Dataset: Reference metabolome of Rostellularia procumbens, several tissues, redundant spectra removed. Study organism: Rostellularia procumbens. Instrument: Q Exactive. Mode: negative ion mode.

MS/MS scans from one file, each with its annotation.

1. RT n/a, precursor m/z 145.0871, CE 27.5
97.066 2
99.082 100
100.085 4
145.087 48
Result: Ion formula C7H13O3-; adduct and structure open.
Peak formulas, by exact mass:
- 99.082 C6H11O- (loss of CH2O2)
- 145.087 precursor

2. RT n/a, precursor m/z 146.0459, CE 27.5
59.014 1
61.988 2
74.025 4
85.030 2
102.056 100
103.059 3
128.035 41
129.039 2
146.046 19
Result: [M-H]- of C5H9NO4: glutamic acid, NC(CCC(=O)O)C(=O)O. Likely class: Carboxylic acids and derivatives.
Peak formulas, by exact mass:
- 102.056 C4H8NO2- (loss of CO2)
- 128.035 C5H6NO3- (loss of H2O)
- 146.046 precursor
Ranked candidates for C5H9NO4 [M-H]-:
- glutamic acid, NC(CCC(=O)O)C(=O)O (96%)
- not listed (4%)

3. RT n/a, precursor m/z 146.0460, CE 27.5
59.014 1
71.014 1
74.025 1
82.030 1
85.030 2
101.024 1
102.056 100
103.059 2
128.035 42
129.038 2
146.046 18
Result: [M-H]- of C5H9NO4: glutamic acid, NC(CCC(=O)O)C(=O)O. Likely class: Carboxylic acids and derivatives.
Peak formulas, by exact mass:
- 102.056 C4H8NO2- (loss of CO2)
- 128.035 C5H6NO3- (loss of H2O)
- 146.046 precursor
Ranked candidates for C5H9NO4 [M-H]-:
- glutamic acid, NC(CCC(=O)O)C(=O)O (96%)
- not listed (4%)

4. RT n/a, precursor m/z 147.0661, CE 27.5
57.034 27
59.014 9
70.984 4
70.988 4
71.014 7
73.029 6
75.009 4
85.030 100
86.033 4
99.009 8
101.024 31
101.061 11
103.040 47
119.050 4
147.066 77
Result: Ion formula C6H11O4-; adduct and structure open.
Peak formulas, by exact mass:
- 57.034 C3H5O- (loss of C3H6O3)
- 59.014 C2H3O2- (loss of C4H8O2)
- 71.014 C3H3O2- (loss of C3H8O2)
- 73.029 C3H5O2- (loss of C3H6O2)
- 85.030 C4H5O2- (loss of C2H6O2)
- 99.009 C4H3O3- (loss of C2H8O)
- 101.024 C4H5O3- (loss of C2H6O)
- 101.061 C5H9O2- (loss of CH2O2)
- 103.040 C4H7O3- (loss of C2H4O)
- 147.066 precursor

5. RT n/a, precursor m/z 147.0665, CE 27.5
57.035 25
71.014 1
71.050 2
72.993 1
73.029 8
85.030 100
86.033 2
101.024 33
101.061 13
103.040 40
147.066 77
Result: Ion formula C6H11O4-; adduct and structure open.
Peak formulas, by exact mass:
- 57.035 C3H5O- (loss of C3H6O3)
- 73.029 C3H5O2- (loss of C3H6O2)
- 85.030 C4H5O2- (loss of C2H6O2)
- 101.024 C4H5O3- (loss of C2H6O)
- 101.061 C5H9O2- (loss of CH2O2)
- 103.040 C4H7O3- (loss of C2H4O)
- 147.066 precursor

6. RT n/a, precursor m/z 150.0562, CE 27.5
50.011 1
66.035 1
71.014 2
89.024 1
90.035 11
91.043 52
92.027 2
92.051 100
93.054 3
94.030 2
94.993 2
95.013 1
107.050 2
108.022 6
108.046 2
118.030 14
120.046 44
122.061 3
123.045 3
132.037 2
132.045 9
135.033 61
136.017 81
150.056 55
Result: Ion formula C8H8NO2-; adduct and structure open. Likely class: Benzene and substituted derivatives.
Peak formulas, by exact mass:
- 90.035 C6H4N- (loss of C2H4O2)
- 91.043 C6H5N-•
- 92.051 C6H6N- (loss of C2H2O2)
- 118.030 C7H4NO- (loss of CH4O)
- 120.046 C7H6NO- (loss of CH2O)
- 132.045 C8H6NO- (loss of H2O)
- 135.033 C7H5NO2-•
- 150.056 precursor

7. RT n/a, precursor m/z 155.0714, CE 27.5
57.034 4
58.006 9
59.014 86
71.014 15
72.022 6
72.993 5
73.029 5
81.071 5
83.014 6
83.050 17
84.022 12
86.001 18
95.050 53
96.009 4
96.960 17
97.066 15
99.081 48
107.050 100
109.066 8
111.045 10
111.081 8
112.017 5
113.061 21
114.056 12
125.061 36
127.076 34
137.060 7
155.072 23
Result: Ion formula C8H11O3-; adduct and structure open.
Peak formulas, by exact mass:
- 57.034 C3H5O- (loss of C5H6O2)
- 59.014 C2H3O2- (loss of C6H8O)
- 71.014 C3H3O2- (loss of C5H8O)
- 72.993 C2HO3- (loss of C6H10)
- 73.029 C3H5O2- (loss of C5H6O)
- 81.071 C6H9- (loss of C2H2O3)
- 83.014 C4H3O2- (loss of C4H8O)
- 83.050 C5H7O- (loss of C3H4O2)
- 95.050 C6H7O- (loss of C2H4O2)
- 97.066 C6H9O- (loss of C2H2O2)
- 99.081 C6H11O- (loss of C2O2)
- 107.050 C7H7O- (loss of CH4O2)
- 109.066 C7H9O- (loss of CH2O2)
- 111.045 C6H7O2- (loss of C2H4O)
- 111.081 C7H11O- (loss of CO2)
- 113.061 C6H9O2- (loss of C2H2O)
- 125.061 C7H9O2- (loss of CH2O)
- 127.076 C7H11O2- (loss of CO)
- 137.060 C8H9O2- (loss of H2O)
- 155.072 precursor

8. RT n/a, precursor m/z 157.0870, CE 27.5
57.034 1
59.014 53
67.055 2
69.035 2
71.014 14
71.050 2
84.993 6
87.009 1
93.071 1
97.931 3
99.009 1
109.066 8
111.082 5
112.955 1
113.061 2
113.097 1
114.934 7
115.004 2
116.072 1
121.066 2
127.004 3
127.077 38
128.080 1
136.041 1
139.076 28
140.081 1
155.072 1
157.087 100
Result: Ion formula C8H13O3-; adduct and structure open.
Peak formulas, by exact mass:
- 59.014 C2H3O2- (loss of C6H10O)
- 67.055 C5H7- (loss of C3H6O3)
- 71.014 C3H3O2- (loss of C5H10O)
- 84.993 C3HO3- (loss of C5H12)
- 109.066 C7H9O- (loss of CH4O2)
- 111.082 C7H11O- (loss of CH2O2)
- 121.066 C8H9O- (loss of 2 H2O)
- 127.077 C7H11O2- (loss of CH2O)
- 139.076 C8H11O2- (loss of H2O)
- 157.087 precursor

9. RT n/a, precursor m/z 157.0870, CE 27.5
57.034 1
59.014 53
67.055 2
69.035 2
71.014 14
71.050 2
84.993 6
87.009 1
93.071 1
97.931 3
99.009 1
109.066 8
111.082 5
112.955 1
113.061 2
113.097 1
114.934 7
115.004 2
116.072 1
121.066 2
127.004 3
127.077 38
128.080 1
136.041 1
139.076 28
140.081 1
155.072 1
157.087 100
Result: Ion formula C8H13O3-; adduct and structure open.
Peak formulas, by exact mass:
- 59.014 C2H3O2- (loss of C6H10O)
- 67.055 C5H7- (loss of C3H6O3)
- 71.014 C3H3O2- (loss of C5H10O)
- 84.993 C3HO3- (loss of C5H12)
- 109.066 C7H9O- (loss of CH4O2)
- 111.082 C7H11O- (loss of CH2O2)
- 121.066 C8H9O- (loss of 2 H2O)
- 127.077 C7H11O2- (loss of CH2O)
- 139.076 C8H11O2- (loss of H2O)
- 157.087 precursor

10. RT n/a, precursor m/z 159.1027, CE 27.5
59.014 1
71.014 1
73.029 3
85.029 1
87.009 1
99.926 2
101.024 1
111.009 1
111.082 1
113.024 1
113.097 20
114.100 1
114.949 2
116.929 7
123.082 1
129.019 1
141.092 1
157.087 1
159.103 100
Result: Ion formula C8H15O3-; adduct and structure open.
Peak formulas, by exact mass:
- 73.029 C3H5O2- (loss of C5H10O)
- 87.009 C3H3O3- (loss of C5H12)
- 101.024 C4H5O3- (loss of C4H10)
- 113.097 C7H13O- (loss of CH2O2)
- 141.092 C8H13O2- (loss of H2O)
- 159.103 precursor

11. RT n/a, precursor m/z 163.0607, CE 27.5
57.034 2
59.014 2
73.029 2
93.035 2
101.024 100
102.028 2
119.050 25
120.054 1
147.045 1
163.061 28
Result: Ion formula C6H11O5-; adduct and structure open.
Peak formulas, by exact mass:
- 101.024 C4H5O3- (loss of C2H6O2)
- 163.061 precursor

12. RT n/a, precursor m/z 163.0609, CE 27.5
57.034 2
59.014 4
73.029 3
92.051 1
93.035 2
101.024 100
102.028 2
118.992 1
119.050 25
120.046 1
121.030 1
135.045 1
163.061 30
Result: Ion formula C6H11O5-; adduct and structure open.
Peak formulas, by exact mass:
- 101.024 C4H5O3- (loss of C2H6O2)
- 163.061 precursor

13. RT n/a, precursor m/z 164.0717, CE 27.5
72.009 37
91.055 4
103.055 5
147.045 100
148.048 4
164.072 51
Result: [M-H]- of C9H11NO2: Phenylalanine, NC(Cc1ccccc1)C(=O)O.
Peak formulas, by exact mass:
- 72.009 C2H2NO2- (loss of C7H8)
- 91.055 C7H7- (loss of C2H3NO2)
- 103.055 C8H7- (loss of CH3NO2)
- 147.045 C9H7O2- (loss of NH3)
- 164.072 precursor
Ranked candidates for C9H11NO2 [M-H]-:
- Phenylalanine, NC(Cc1ccccc1)C(=O)O (97%)
- not listed (3%)

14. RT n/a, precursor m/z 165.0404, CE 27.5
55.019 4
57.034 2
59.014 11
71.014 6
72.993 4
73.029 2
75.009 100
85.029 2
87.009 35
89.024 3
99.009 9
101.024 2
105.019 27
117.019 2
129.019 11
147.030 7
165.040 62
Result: Ion formula C5H9O6-; adduct and structure open.
Peak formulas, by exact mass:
- 59.014 C2H3O2-
- 71.014 C3H3O2- (loss of C2H6O4)
- 72.993 C2HO3- (loss of C3H8O3)
- 75.009 C2H3O3- (loss of C3H6O3)
- 87.009 C3H3O3- (loss of C2H6O3)
- 99.009 C4H3O3- (loss of CH6O3)
- 105.019 C3H5O4- (loss of C2H4O2)
- 129.019 C5H5O4- (loss of 2 H2O)
- 147.030 C5H7O5- (loss of H2O)
- 165.040 precursor

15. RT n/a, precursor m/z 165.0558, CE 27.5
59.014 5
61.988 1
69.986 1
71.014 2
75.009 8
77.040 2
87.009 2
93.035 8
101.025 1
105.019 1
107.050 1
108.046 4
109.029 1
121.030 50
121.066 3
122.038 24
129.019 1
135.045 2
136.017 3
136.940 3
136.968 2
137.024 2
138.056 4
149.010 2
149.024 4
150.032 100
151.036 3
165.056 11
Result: Ion formula C9H9O3-; adduct and structure open. Likely class: Phenols.
Peak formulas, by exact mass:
- 59.014 C2H3O2-
- 75.009 C2H3O3- (loss of C7H6)
- 93.035 C6H5O- (loss of C3H4O2)
- 121.030 C7H5O2- (loss of C2H4O)
- 122.038 C7H6O2-•
- 150.032 C8H6O3-•
- 165.056 precursor

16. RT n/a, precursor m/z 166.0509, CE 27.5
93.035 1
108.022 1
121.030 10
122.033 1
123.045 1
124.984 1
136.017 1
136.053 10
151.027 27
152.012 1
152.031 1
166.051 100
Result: C8H8NO3-; most likely C8H9NO3 as [M-H]-. No structure assigned. Likely class: Phenols.
Peak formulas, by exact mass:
- 121.030 C7H5O2- (loss of CH3NO)
- 151.027 C7H5NO3-•
- 166.051 precursor
Ranked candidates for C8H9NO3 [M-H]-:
- 4-ethyl-2-nitrophenol, CCc1ccc(O)c([N+](=O)[O-])c1 (16%)
- not listed (84%)

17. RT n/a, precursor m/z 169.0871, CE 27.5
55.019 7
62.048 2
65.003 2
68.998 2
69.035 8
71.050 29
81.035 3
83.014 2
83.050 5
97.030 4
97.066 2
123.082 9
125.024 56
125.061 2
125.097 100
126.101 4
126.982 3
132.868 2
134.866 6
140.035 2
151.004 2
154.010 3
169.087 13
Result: Ion formula C9H13O3-; adduct and structure open.
Peak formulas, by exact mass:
- 55.019 C3H3O-
- 69.035 C4H5O-
- 71.050 C4H7O- (loss of C5H6O2)
- 83.050 C5H7O- (loss of C4H6O2)
- 97.030 C5H5O2- (loss of C4H8O)
- 123.082 C8H11O- (loss of CH2O2)
- 125.024 C6H5O3- (loss of C3H8)
- 125.097 C8H13O- (loss of CO2)
- 169.087 precursor

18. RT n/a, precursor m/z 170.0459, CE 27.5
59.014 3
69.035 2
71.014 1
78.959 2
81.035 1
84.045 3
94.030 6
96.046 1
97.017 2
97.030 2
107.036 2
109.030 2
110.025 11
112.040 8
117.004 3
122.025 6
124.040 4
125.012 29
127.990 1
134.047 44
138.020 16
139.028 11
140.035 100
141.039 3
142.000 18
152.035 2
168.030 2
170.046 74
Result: Ion formula C7H8NO4-; adduct and structure open.
Peak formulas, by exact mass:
- 94.030 C5H4NO- (loss of C2H4O3)
- 110.025 C5H4NO2- (loss of C2H4O2)
- 112.040 C5H6NO2- (loss of C2H2O2)
- 122.025 C6H4NO2- (loss of CH4O2)
- 124.040 C6H6NO2- (loss of CH2O2)
- 125.012 C5H3NO3-•
- 138.020 C6H4NO3- (loss of CH4O)
- 139.028 C6H5NO3-•
- 140.035 C6H6NO3- (loss of CH2O)
- 170.046 precursor

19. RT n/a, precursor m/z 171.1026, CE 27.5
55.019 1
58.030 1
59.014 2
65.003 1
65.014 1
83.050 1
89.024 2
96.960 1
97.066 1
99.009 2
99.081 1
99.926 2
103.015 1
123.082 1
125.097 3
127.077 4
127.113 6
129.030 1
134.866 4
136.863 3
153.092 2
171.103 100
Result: Ion formula C9H15O3-; adduct and structure open.
Peak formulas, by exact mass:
- 55.019 C3H3O-
- 59.014 C2H3O2-
- 65.003 C4HO-
- 83.050 C5H7O- (loss of C4H8O2)
- 89.024 C3H5O3- (loss of C6H10)
- 97.066 C6H9O- (loss of C3H6O2)
- 99.009 C4H3O3- (loss of C5H12)
- 99.081 C6H11O- (loss of C3H4O2)
- 123.082 C8H11O- (loss of CH4O2)
- 125.097 C8H13O- (loss of CH2O2)
- 127.077 C7H11O2- (loss of C2H4O)
- 127.113 C8H15O- (loss of CO2)
- 153.092 C9H13O2- (loss of H2O)
- 171.103 precursor

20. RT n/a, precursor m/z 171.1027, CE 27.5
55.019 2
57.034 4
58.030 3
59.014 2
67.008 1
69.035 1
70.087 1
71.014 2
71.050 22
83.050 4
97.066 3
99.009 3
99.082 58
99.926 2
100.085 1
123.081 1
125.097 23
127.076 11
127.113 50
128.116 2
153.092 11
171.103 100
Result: Ion formula C9H15O3-; adduct and structure open.
Peak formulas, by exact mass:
- 57.034 C3H5O-
- 71.050 C4H7O-
- 83.050 C5H7O- (loss of C4H8O2)
- 97.066 C6H9O- (loss of C3H6O2)
- 99.009 C4H3O3- (loss of C5H12)
- 99.082 C6H11O- (loss of C3H4O2)
- 125.097 C8H13O- (loss of CH2O2)
- 127.076 C7H11O2- (loss of C2H4O)
- 127.113 C8H15O- (loss of CO2)
- 153.092 C9H13O2- (loss of H2O)
- 171.103 precursor
